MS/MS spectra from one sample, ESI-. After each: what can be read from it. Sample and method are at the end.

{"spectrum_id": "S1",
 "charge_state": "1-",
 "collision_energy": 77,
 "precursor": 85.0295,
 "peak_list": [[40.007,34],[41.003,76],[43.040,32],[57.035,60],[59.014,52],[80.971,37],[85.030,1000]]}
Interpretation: C4H5O2-; most likely C4H6O2 as [M-H]-. No structure assigned. Confidence 0.94. RT 655 s.
Candidates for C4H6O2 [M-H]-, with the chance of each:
  Methacrylic acid, C=C(C)C(=O)O 0.15
  But-3-enoic acid, C=CCC(=O)O 0.08
  buta-1,3-diene-2,3-diol, C=C(O)C(=C)O 0.08
  Vinyl acetate, C=COC(C)=O 0.04
  other 0.65

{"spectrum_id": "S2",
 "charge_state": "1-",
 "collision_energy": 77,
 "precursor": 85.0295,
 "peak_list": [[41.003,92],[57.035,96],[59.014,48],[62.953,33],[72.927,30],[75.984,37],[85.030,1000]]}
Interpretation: C4H5O2-; most likely C4H6O2 as [M-H]-. No structure assigned. Confidence 0.95. RT 675 s.
Candidates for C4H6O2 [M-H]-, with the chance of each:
  Methacrylic acid, C=C(C)C(=O)O 0.29
  But-3-enoic acid, C=CCC(=O)O 0.08
  buta-1,3-diene-2,3-diol, C=C(O)C(=C)O 0.08
  Vinyl acetate, C=COC(C)=O 0.04
  other 0.51

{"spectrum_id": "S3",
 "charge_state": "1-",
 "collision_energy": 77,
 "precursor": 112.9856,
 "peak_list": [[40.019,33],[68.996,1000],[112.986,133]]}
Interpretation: Composition C2F3O2-; not identified further. May be an in-source fragment. Confidence 1.00. RT 663 s.

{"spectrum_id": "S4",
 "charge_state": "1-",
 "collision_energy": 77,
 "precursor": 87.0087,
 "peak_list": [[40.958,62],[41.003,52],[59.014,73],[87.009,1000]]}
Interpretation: Composition C3H3O3-; not identified further. Confidence 1.00. RT 658 s.

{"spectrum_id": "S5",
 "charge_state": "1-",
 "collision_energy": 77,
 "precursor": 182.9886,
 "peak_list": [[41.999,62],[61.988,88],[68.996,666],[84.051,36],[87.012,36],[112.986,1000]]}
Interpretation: Composition C3HF6O2-; not identified further. Likely class: Organooxygen compounds. Confidence 0.99. RT 662 s.

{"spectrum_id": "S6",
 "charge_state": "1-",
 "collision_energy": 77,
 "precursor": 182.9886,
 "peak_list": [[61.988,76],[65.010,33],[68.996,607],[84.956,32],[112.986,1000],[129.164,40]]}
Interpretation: Composition C3HF6O2-; not identified further. Likely class: Organooxygen compounds. Confidence 0.99. RT 671 s.

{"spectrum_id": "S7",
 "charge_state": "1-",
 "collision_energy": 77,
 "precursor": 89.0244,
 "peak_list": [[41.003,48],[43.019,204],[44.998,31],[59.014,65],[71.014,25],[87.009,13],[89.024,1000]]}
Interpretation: Composition C3H5O3-; not identified further. Confidence 1.00. RT 666 s.

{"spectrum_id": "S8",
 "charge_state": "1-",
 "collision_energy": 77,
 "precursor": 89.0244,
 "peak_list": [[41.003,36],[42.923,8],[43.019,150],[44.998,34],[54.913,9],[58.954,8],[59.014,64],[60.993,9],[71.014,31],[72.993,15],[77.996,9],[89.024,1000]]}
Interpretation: Composition C3H5O3-; not identified further. Confidence 1.00. RT 661 s.

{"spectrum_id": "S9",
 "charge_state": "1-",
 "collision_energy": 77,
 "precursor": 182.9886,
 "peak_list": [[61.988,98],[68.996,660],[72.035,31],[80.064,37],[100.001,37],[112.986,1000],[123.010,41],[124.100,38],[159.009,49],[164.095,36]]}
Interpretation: Composition C3HF6O2-; not identified further. Confidence 0.99. RT 676 s.

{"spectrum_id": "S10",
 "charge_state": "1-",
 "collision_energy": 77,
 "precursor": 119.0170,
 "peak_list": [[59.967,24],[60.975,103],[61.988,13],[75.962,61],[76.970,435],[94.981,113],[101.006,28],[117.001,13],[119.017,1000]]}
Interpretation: Tentative composition C4H7O2S-. Confidence 0.51. RT 662 s.

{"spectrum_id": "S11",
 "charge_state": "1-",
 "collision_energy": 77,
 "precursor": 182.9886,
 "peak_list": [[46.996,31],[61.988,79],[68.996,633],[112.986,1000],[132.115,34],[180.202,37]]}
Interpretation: Composition C3HF6O2-; not identified further. Confidence 0.99. RT 666 s.

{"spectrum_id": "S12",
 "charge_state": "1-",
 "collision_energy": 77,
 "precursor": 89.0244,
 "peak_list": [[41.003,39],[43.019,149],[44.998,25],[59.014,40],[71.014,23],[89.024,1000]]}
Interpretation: Composition C3H5O3-; not identified further. Confidence 1.00. RT 675 s.

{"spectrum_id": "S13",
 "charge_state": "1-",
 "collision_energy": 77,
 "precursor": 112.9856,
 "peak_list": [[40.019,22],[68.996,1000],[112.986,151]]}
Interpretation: Composition C2F3O2-; not identified further. Likely class: Carboxylic acids and derivatives. May be an in-source fragment. Confidence 1.00. RT 658 s.

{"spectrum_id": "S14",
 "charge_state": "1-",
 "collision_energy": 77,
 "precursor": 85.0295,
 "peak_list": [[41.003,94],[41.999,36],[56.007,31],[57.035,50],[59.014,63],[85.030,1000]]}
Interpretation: C4H5O2-; most likely C4H6O2 as [M-H]-. No structure assigned. Confidence 0.95. RT 665 s.
Candidates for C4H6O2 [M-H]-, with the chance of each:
  Methacrylic acid, C=C(C)C(=O)O 0.29
  But-3-enoic acid, C=CCC(=O)O 0.08
  buta-1,3-diene-2,3-diol, C=C(O)C(=C)O 0.08
  Vinyl acetate, C=COC(C)=O 0.04
  other 0.51

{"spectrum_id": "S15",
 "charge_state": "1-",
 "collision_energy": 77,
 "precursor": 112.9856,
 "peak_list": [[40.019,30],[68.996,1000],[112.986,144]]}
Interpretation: Composition C2F3O2-; not identified further. Likely class: Carboxylic acids and derivatives. May be an in-source fragment. Confidence 1.00. RT 678 s.

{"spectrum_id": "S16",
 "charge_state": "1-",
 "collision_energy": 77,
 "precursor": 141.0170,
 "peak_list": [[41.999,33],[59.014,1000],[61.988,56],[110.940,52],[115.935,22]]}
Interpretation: Composition C4H6NaO4-; not identified further. Another ion of the same compound would help confirm this. Confidence 0.91. RT 676 s.

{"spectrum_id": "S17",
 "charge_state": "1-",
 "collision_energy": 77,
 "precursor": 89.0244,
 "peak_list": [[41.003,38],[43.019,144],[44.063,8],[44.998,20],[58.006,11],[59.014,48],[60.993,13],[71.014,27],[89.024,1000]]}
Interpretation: Composition C3H5O3-; not identified further. Confidence 1.00. RT 670 s.

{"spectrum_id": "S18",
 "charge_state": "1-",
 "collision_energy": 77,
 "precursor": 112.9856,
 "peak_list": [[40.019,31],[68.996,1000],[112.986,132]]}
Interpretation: Composition C2F3O2-; not identified further. May be an in-source fragment. Confidence 1.00. RT 653 s.

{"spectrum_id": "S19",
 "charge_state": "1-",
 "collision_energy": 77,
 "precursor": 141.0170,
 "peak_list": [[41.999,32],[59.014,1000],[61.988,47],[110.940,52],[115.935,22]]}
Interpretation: Composition C4H6NaO4-; not identified further. Another ion of the same compound would help confirm this. Confidence 0.95. RT 671 s.

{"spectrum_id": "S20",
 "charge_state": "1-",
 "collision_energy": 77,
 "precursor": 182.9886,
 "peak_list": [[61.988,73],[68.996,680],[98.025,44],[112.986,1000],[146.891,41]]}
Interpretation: Composition C3HF6O2-; not identified further. Likely class: Organooxygen compounds. Confidence 0.99. RT 657 s.

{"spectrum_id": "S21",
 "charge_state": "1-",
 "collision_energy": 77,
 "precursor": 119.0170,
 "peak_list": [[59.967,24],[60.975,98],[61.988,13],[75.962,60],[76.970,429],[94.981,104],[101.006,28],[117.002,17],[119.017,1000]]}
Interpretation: Tentative composition C4H7O2S-. Confidence 0.51. RT 677 s.

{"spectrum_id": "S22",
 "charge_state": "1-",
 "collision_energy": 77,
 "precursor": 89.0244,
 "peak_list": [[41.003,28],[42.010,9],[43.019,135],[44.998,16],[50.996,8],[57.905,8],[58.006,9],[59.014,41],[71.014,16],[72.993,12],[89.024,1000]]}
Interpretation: Composition C3H5O3-; not identified further. Confidence 1.00. RT 680 s.

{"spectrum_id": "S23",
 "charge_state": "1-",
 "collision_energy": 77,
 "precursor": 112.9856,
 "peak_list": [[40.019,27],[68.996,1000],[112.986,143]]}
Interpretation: Composition C2F3O2-; not identified further. May be an in-source fragment. Confidence 1.00. RT 673 s.

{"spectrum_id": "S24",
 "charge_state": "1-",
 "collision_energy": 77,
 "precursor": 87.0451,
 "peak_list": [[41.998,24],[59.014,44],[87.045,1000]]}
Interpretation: Composition C4H7O2-; not identified further. Confidence 0.99. RT 656 s.

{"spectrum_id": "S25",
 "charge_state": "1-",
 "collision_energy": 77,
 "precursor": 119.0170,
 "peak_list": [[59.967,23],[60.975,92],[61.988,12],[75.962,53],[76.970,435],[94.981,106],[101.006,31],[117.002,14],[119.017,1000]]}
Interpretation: Tentative composition C4H7O2S-. Likely class: Sulfonyls. Confidence 0.51. RT 652 s.

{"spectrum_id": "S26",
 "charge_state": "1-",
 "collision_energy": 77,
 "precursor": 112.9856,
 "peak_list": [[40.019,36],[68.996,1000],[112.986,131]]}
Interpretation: Composition C2F3O2-; not identified further. Likely class: Carboxylic acids and derivatives. May be an in-source fragment. Confidence 1.00. RT 668 s.

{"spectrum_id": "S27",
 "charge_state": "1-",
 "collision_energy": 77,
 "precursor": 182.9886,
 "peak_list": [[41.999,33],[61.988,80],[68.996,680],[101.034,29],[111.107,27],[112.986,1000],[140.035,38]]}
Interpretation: Composition C3HF6O2-; not identified further. Confidence 0.99. RT 681 s.

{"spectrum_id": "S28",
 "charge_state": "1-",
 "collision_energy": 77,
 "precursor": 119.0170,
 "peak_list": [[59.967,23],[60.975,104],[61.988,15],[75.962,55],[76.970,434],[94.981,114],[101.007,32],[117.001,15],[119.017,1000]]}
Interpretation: Tentative composition C4H7O2S-. Confidence 0.51. RT 667 s.

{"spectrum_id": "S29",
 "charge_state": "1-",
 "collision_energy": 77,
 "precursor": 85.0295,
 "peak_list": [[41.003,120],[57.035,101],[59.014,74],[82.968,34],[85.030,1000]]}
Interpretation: C4H5O2-; most likely C4H6O2 as [M-H]-. No structure assigned. Confidence 0.98. RT 670 s.
Candidates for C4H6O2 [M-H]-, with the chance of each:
  Methacrylic acid, C=C(C)C(=O)O 0.29
  But-3-enoic acid, C=CCC(=O)O 0.08
  buta-1,3-diene-2,3-diol, C=C(O)C(=C)O 0.08
  Vinyl acetate, C=COC(C)=O 0.04
  other 0.51

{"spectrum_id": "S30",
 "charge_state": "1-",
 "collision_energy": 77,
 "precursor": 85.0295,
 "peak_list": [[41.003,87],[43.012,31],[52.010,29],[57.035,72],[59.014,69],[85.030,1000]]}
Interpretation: C4H5O2-; most likely C4H6O2 as [M-H]-. No structure assigned. Confidence 0.98. RT 680 s.
Candidates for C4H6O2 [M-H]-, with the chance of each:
  Methacrylic acid, C=C(C)C(=O)O 0.18
  Crotonic acid, CC=CC(=O)O 0.12
  buta-1,3-diene-2,3-diol, C=C(O)C(=C)O 0.09
  Vinyl acetate, C=COC(C)=O 0.05
  other 0.56

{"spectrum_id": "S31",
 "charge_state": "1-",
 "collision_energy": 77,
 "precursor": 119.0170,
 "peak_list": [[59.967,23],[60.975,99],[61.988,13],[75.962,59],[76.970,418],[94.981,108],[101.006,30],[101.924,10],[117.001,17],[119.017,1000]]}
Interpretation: Tentative composition C4H7O2S-. Likely class: Sulfonyls. Confidence 0.51. RT 682 s.

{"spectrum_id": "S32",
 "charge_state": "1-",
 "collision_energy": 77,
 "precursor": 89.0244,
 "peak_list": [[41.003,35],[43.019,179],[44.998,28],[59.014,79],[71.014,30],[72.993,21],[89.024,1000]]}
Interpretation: Composition C3H5O3-; not identified further. Confidence 1.00. RT 656 s.

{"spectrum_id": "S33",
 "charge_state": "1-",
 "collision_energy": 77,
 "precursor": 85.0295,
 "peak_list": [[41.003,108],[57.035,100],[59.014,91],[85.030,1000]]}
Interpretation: C4H5O2-; most likely C4H6O2 as [M-H]-. No structure assigned. Confidence 0.98. RT 660 s.
Candidates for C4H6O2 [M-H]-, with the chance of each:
  Methacrylic acid, C=C(C)C(=O)O 0.15
  But-3-enoic acid, C=CCC(=O)O 0.08
  buta-1,3-diene-2,3-diol, C=C(O)C(=C)O 0.08
  Vinyl acetate, C=COC(C)=O 0.04
  other 0.65

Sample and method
Sample origin: Mus musculus
Acquired on: Thermo orbitrap exploris 240
Preparation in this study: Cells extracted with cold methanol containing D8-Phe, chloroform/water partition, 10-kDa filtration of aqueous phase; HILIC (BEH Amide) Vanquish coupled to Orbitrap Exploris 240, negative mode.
Run details: time: 2 h; material: differentiated brown adipocytes; genotype: MBC knockout; treatment: 13C-labelled BCAA (Leu, Ile, Val) tracer; chromatography: HILIC; ACQUITY UPLC BEH Amide (100 × 2.1mm, 1.7um)
Study: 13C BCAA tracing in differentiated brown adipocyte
